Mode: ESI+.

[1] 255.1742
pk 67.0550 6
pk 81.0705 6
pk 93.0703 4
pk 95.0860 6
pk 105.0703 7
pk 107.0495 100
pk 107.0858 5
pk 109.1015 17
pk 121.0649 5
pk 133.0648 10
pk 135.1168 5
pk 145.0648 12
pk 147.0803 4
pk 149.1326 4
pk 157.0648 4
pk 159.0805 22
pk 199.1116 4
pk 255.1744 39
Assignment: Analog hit: Boldenone | CC12C=CC(=O)C=C1CCC1C2CCC2(C)C(O)CCC12 | [M+H-H2O]+ | delta -14.0157 | -CH2. Ion formula C18H23O+. The scaffold is a hypothesis. Energy setting: 27.5.
Fragment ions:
- 255.1744: C18H23O+ (precursor)
- 199.1116: C14H15O+ (loss of C4H8)
- 159.0805: C11H11O+ (loss of C7H12)
- 149.1326: C11H17+
- 147.0803: C10H11O+
- 145.0648: C10H9O+
- 135.1168: C10H15+
- 133.0648: C9H9O+
- 121.0649: C8H9O+
- 109.1015: C8H13+
- 107.0858: C8H11+
- 107.0495: C7H7O+
- 105.0703: C8H9+
- 95.0860: C7H11+
- 93.0703: C7H9+
- 81.0705: C6H9+
- 67.0550: C5H7+

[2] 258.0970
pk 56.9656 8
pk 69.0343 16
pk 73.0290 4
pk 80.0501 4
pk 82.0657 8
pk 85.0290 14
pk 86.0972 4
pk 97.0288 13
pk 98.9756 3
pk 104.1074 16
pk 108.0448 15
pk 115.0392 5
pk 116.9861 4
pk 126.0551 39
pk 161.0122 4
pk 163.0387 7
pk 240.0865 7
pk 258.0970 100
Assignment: The ion is C11H16NO6+. Energy setting: 27.5.
Fragment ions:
- 258.0970: C11H16NO6+ (precursor)
- 240.0865: C11H14NO5+ (loss of H2O)
- 163.0387: C9H7O3+ (loss of C2H9NO3)
- 126.0551: C6H8NO2+
- 115.0392: C5H7O3+
- 108.0448: C6H6NO+
- 97.0288: C5H5O2+
- 86.0972: C5H12N+
- 85.0290: C4H5O2+
- 82.0657: C5H8N+
- 80.0501: C5H6N+
- 73.0290: C3H5O2+
- 69.0343: C4H5O+

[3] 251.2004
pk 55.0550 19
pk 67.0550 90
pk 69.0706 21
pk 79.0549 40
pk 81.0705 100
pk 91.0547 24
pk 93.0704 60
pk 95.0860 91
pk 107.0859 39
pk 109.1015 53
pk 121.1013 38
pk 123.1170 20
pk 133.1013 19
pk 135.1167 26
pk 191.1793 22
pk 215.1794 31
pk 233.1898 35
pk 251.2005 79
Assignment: The ion is C16H27O2+. Likely class: Fatty Acyls. Energy setting: 27.5.
Fragment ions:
- 251.2005: C16H27O2+ (precursor)
- 233.1898: C16H25O+ (loss of H2O)
- 215.1794: C16H23+ (loss of 2 H2O)
- 191.1793: C14H23+ (loss of C2H4O2)
- 135.1167: C10H15+
- 133.1013: C10H13+
- 123.1170: C9H15+
- 121.1013: C9H13+
- 109.1015: C8H13+
- 107.0859: C8H11+
- 95.0860: C7H11+
- 93.0704: C7H9+
- 91.0547: C7H7+
- 81.0705: C6H9+
- 79.0549: C6H7+
- 69.0706: C5H9+
- 67.0550: C5H7+
- 55.0550: C4H7+

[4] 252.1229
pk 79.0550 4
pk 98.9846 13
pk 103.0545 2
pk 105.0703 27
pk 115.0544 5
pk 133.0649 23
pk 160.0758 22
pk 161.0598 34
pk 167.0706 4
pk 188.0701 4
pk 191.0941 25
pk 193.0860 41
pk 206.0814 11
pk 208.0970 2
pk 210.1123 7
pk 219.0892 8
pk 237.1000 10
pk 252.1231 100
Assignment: The ion is C13H18NO4+. Energy setting: 27.5.
Fragment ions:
- 252.1231: C13H18NO4+ (precursor)
- 237.1000: C12H15NO4+•
- 219.0892: C12H13NO3+•
- 210.1123: C11H16NO3+ (loss of C2H2O)
- 208.0970: C11H14NO3+ (loss of C2H4O)
- 206.0814: C11H12NO3+ (loss of C2H6O)
- 193.0860: C11H13O3+ (loss of C2H5NO)
- 191.0941: C11H13NO2+•
- 188.0701: C11H10NO2+ (loss of C2H8O2)
- 167.0706: C9H11O3+ (loss of C4H7NO)
- 161.0598: C10H9O2+ (loss of C3H9NO2)
- 160.0758: C10H10NO+ (loss of C3H8O3)
- 133.0649: C9H9O+
- 115.0544: C9H7+
- 105.0703: C8H9+
- 103.0545: C8H7+
- 79.0550: C6H7+

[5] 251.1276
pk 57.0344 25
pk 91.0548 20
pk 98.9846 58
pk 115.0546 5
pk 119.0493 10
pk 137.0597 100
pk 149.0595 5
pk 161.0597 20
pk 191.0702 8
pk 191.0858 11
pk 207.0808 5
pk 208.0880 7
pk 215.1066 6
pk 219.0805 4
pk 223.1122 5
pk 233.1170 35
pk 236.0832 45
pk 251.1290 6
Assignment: The ion is C14H19O4+. Energy setting: 27.5.
Fragment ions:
- 251.1290: C14H19O4+ (precursor)
- 233.1170: C14H17O3+ (loss of H2O)
- 215.1066: C14H15O2+ (loss of 2 H2O)
- 191.0702: C11H11O3+ (loss of C3H8O)
- 161.0597: C10H9O2+ (loss of C4H10O2)
- 149.0595: C9H9O2+
- 137.0597: C8H9O2+
- 119.0493: C8H7O+
- 115.0546: C9H7+
- 91.0548: C7H7+
- 57.0344: C3H5O+

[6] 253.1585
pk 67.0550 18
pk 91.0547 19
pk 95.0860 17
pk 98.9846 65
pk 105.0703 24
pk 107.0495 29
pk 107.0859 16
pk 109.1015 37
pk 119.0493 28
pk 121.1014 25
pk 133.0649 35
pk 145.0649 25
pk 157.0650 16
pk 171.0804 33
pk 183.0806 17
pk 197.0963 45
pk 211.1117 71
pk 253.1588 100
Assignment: The ion is C18H21O+. Energy setting: 27.5.
Fragment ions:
- 253.1588: C18H21O+ (precursor)
- 211.1117: C15H15O+ (loss of C3H6)
- 197.0963: C14H13O+ (loss of C4H8)
- 183.0806: C13H11O+ (loss of C5H10)
- 171.0804: C12H11O+ (loss of C6H10)
- 157.0650: C11H9O+ (loss of C7H12)
- 145.0649: C10H9O+
- 133.0649: C9H9O+
- 121.1014: C9H13+
- 119.0493: C8H7O+
- 109.1015: C8H13+
- 107.0859: C8H11+
- 107.0495: C7H7O+
- 105.0703: C8H9+
- 95.0860: C7H11+
- 91.0547: C7H7+
- 67.0550: C5H7+

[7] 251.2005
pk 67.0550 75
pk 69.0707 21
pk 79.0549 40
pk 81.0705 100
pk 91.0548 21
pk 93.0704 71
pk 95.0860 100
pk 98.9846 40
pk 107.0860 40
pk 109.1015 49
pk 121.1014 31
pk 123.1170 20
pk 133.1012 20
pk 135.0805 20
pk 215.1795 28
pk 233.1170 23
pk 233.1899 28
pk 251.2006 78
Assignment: The ion is C16H27O2+. Likely class: Fatty Acyls. Energy setting: 27.5.
Fragment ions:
- 251.2006: C16H27O2+ (precursor)
- 233.1899: C16H25O+ (loss of H2O)
- 215.1795: C16H23+ (loss of 2 H2O)
- 135.0805: C9H11O+
- 133.1012: C10H13+
- 123.1170: C9H15+
- 121.1014: C9H13+
- 109.1015: C8H13+
- 107.0860: C8H11+
- 95.0860: C7H11+
- 93.0704: C7H9+
- 91.0548: C7H7+
- 81.0705: C6H9+
- 79.0549: C6H7+
- 69.0707: C5H9+
- 67.0550: C5H7+

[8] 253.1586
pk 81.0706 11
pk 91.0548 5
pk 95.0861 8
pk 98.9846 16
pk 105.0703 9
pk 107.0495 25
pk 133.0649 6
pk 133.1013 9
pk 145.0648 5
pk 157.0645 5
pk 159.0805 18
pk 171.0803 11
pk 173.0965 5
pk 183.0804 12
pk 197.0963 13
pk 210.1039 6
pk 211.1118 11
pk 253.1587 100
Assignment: The ion is C18H21O+. Energy setting: 27.5.
Fragment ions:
- 253.1587: C18H21O+ (precursor)
- 211.1118: C15H15O+ (loss of C3H6)
- 210.1039: C15H14O+•
- 197.0963: C14H13O+ (loss of C4H8)
- 183.0804: C13H11O+ (loss of C5H10)
- 173.0965: C12H13O+ (loss of C6H8)
- 171.0803: C12H11O+ (loss of C6H10)
- 159.0805: C11H11O+ (loss of C7H10)
- 157.0645: C11H9O+ (loss of C7H12)
- 145.0648: C10H9O+
- 133.1013: C10H13+
- 133.0649: C9H9O+
- 107.0495: C7H7O+
- 105.0703: C8H9+
- 95.0861: C7H11+
- 91.0548: C7H7+
- 81.0706: C6H9+

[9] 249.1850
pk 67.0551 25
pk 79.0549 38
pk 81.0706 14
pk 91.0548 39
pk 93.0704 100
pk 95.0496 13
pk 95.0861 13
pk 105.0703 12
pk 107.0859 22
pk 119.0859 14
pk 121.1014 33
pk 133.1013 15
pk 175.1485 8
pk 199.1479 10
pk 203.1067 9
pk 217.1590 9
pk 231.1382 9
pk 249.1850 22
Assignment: The ion is C16H25O2+. Energy setting: 27.5.
Fragment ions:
- 249.1850: C16H25O2+ (precursor)
- 217.1590: C15H21O+ (loss of CH4O)
- 199.1479: C15H19+ (loss of CH6O2)
- 175.1485: C13H19+ (loss of C3H6O2)
- 133.1013: C10H13+
- 121.1014: C9H13+
- 119.0859: C9H11+
- 107.0859: C8H11+
- 105.0703: C8H9+
- 95.0861: C7H11+
- 95.0496: C6H7O+
- 93.0704: C7H9+
- 91.0548: C7H7+
- 81.0706: C6H9+
- 79.0549: C6H7+
- 67.0551: C5H7+

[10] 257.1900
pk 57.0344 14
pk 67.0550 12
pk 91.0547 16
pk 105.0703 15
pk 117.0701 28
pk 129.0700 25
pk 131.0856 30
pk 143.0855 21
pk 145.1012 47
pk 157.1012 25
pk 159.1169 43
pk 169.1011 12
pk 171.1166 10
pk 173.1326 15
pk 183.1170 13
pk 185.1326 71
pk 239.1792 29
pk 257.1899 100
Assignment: The ion is C18H25O+. Energy setting: 27.5.
Fragment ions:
- 257.1899: C18H25O+ (precursor)
- 239.1792: C18H23+ (loss of H2O)
- 185.1326: C14H17+ (loss of C4H8O)
- 183.1170: C14H15+ (loss of C4H10O)
- 173.1326: C13H17+ (loss of C5H8O)
- 171.1166: C13H15+ (loss of C5H10O)
- 169.1011: C13H13+ (loss of C5H12O)
- 159.1169: C12H15+ (loss of C6H10O)
- 157.1012: C12H13+
- 145.1012: C11H13+
- 143.0855: C11H11+
- 131.0856: C10H11+
- 129.0700: C10H9+
- 117.0701: C9H9+
- 105.0703: C8H9+
- 91.0547: C7H7+
- 67.0550: C5H7+
- 57.0344: C3H5O+

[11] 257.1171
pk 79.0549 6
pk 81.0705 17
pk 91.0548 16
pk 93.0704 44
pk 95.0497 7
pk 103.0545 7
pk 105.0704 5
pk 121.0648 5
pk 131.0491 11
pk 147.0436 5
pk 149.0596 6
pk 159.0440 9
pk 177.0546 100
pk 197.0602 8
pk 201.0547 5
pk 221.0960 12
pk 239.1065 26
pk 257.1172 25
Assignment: The ion is C16H17O3+. Energy setting: 27.5.
Fragment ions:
- 257.1172: C16H17O3+ (precursor)
- 239.1065: C16H15O2+ (loss of H2O)
- 221.0960: C16H13O+ (loss of 2 H2O)
- 201.0547: C12H9O3+ (loss of C4H8)
- 197.0602: C13H9O2+ (loss of C3H8O)
- 177.0546: C10H9O3+ (loss of C6H8)
- 159.0440: C10H7O2+ (loss of C6H10O)
- 149.0596: C9H9O2+
- 147.0436: C9H7O2+
- 131.0491: C9H7O+
- 121.0648: C8H9O+
- 105.0704: C8H9+
- 103.0545: C8H7+
- 95.0497: C6H7O+
- 93.0704: C7H9+
- 91.0548: C7H7+
- 81.0705: C6H9+
- 79.0549: C6H7+

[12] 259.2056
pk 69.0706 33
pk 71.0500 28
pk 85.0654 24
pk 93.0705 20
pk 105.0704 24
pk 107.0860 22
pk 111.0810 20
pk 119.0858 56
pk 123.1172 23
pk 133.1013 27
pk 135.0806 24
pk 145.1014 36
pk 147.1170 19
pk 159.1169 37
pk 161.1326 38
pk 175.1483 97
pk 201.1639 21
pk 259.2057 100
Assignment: The ion is C18H27O+. Likely class: Prenol lipids. Energy setting: 27.5.
Fragment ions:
- 259.2057: C18H27O+ (precursor)
- 201.1639: C15H21+ (loss of C3H6O)
- 175.1483: C13H19+ (loss of C5H8O)
- 161.1326: C12H17+ (loss of C6H10O)
- 159.1169: C12H15+
- 147.1170: C11H15+
- 145.1014: C11H13+
- 135.0806: C9H11O+
- 133.1013: C10H13+
- 123.1172: C9H15+
- 119.0858: C9H11+
- 111.0810: C7H11O+
- 107.0860: C8H11+
- 105.0704: C8H9+
- 93.0705: C7H9+
- 85.0654: C5H9O+
- 71.0500: C4H7O+
- 69.0706: C5H9+

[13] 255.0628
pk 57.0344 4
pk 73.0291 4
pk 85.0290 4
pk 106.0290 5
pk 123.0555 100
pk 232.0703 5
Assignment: Not annotated. Energy setting: 27.5.

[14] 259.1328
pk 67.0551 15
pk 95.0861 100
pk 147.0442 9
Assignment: The ion is C16H19O3+. Likely class: Cinnamic acids and derivatives. Energy setting: 27.5.
Fragment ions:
- 147.0442: C9H7O2+
- 95.0861: C7H11+
- 67.0551: C5H7+

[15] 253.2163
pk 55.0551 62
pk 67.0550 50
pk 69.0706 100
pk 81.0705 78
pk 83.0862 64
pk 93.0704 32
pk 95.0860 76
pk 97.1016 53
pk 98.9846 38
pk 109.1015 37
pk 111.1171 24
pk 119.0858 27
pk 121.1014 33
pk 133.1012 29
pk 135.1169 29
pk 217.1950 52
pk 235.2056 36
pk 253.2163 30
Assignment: The ion is C16H29O2+. Likely class: Fatty Acyls. Energy setting: 27.5.
Fragment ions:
- 253.2163: C16H29O2+ (precursor)
- 235.2056: C16H27O+ (loss of H2O)
- 217.1950: C16H25+ (loss of 2 H2O)
- 135.1169: C10H15+
- 133.1012: C10H13+
- 121.1014: C9H13+
- 119.0858: C9H11+
- 111.1171: C8H15+
- 109.1015: C8H13+
- 97.1016: C7H13+
- 95.0860: C7H11+
- 93.0704: C7H9+
- 83.0862: C6H11+
- 81.0705: C6H9+
- 69.0706: C5H9+
- 67.0550: C5H7+
- 55.0551: C4H7+

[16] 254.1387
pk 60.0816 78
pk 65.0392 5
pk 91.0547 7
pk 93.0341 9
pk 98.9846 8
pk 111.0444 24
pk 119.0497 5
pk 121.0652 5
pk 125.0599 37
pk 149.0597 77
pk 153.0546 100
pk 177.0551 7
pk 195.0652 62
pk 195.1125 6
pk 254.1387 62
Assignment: The ion is C13H20NO4+. Likely class: Carboxylic acids and derivatives. Energy setting: 27.5.
Fragment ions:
- 254.1387: C13H20NO4+ (precursor)
- 195.0652: C10H11O4+ (loss of C3H9N)
- 177.0551: C10H9O3+ (loss of C3H11NO)
- 153.0546: C8H9O3+
- 149.0597: C9H9O2+
- 125.0599: C7H9O2+
- 121.0652: C8H9O+
- 119.0497: C8H7O+
- 111.0444: C6H7O2+
- 93.0341: C6H5O+
- 91.0547: C7H7+
- 65.0392: C5H5+
- 60.0816: C3H10N+

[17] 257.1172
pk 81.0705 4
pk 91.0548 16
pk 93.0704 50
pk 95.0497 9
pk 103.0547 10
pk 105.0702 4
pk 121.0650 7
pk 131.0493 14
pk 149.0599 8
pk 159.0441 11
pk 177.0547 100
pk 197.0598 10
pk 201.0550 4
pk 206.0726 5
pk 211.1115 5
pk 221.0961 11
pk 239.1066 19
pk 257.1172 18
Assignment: The ion is C16H17O3+. Energy setting: 27.5.
Fragment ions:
- 257.1172: C16H17O3+ (precursor)
- 239.1066: C16H15O2+ (loss of H2O)
- 221.0961: C16H13O+ (loss of 2 H2O)
- 211.1115: C15H15O+ (loss of CH2O2)
- 201.0550: C12H9O3+ (loss of C4H8)
- 197.0598: C13H9O2+ (loss of C3H8O)
- 177.0547: C10H9O3+ (loss of C6H8)
- 159.0441: C10H7O2+ (loss of C6H10O)
- 149.0599: C9H9O2+
- 131.0493: C9H7O+
- 121.0650: C8H9O+
- 105.0702: C8H9+
- 103.0547: C8H7+
- 95.0497: C6H7O+
- 93.0704: C7H9+
- 91.0548: C7H7+
- 81.0705: C6H9+

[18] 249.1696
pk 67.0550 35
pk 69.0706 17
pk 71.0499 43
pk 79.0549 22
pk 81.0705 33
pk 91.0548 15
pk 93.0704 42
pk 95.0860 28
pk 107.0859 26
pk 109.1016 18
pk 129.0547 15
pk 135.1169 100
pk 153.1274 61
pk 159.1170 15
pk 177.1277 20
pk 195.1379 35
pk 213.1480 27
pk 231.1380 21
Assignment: Likely formula C12H24O5 ([M+H]+, ion C12H25O5+). Energy setting: 27.5.
Fragment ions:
- 213.1480: C12H21O3+ (loss of 2 H2O)
- 195.1379: C12H19O2+ (loss of 3 H2O)
- 177.1277: C12H17O+ (loss of H8O4)
- 159.1170: C12H15+ (loss of H10O5)
- 153.1274: C10H17O+ (loss of C2H8O4)
- 135.1169: C10H15+
- 129.0547: C6H9O3+
- 109.1016: C8H13+
- 107.0859: C8H11+
- 95.0860: C7H11+
- 93.0704: C7H9+
- 91.0548: C7H7+
- 81.0705: C6H9+
- 79.0549: C6H7+
- 71.0499: C4H7O+
- 69.0706: C5H9+
- 67.0550: C5H7+
Chance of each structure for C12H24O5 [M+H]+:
- 3,5,7-trihydroxydodecanoic acid, CCCCCC(O)CC(O)CC(O)CC(=O)O 0.26
- other 0.74

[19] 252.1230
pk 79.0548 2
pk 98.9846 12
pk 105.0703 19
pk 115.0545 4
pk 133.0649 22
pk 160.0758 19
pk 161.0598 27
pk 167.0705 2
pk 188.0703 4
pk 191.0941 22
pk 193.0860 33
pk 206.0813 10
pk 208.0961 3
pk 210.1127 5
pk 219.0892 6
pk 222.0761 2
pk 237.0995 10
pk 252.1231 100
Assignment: The ion is C13H18NO4+. Energy setting: 27.5.
Fragment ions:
- 252.1231: C13H18NO4+ (precursor)
- 237.0995: C12H15NO4+•
- 222.0761: C11H12NO4+ (loss of C2H6)
- 219.0892: C12H13NO3+•
- 210.1127: C11H16NO3+ (loss of C2H2O)
- 206.0813: C11H12NO3+ (loss of C2H6O)
- 193.0860: C11H13O3+ (loss of C2H5NO)
- 191.0941: C11H13NO2+•
- 188.0703: C11H10NO2+ (loss of C2H8O2)
- 167.0705: C9H11O3+ (loss of C4H7NO)
- 161.0598: C10H9O2+ (loss of C3H9NO2)
- 160.0758: C10H10NO+ (loss of C3H8O3)
- 133.0649: C9H9O+
- 115.0545: C9H7+
- 105.0703: C8H9+
- 79.0548: C6H7+

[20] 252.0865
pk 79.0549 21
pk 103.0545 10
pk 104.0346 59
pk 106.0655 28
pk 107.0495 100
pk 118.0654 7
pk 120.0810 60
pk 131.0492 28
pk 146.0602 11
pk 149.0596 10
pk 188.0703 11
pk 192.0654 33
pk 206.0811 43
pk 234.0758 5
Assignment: Likely formula C12H13NO5 ([M+H]+, ion C12H14NO5+). Energy setting: 27.5.
Fragment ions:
- 234.0758: C12H12NO4+ (loss of H2O)
- 206.0811: C11H12NO3+ (loss of CH2O2)
- 192.0654: C10H10NO3+ (loss of C2H4O2)
- 188.0703: C11H10NO2+ (loss of CH2O2 + H2O)
- 149.0596: C9H9O2+
- 146.0602: C9H8NO+
- 131.0492: C9H7O+
- 120.0810: C8H10N+
- 118.0654: C8H8N+
- 107.0495: C7H7O+
- 106.0655: C7H8N+
- 104.0346: C3H6NO3+
- 103.0545: C8H7+
- 79.0549: C6H7+
Chance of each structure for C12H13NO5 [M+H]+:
- n-carboxyacetyl-d-phenylalanine, O=C(O)CC(=O)NC(Cc1ccccc1)C(=O)O 0.34
- other 0.66

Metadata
Species named by the depositors: Michelia maudiae
Mass spectrometer: Q Exactive
Dataset: Reference metabolome of Michelia maudiae, several tissues, redundant spectra removed
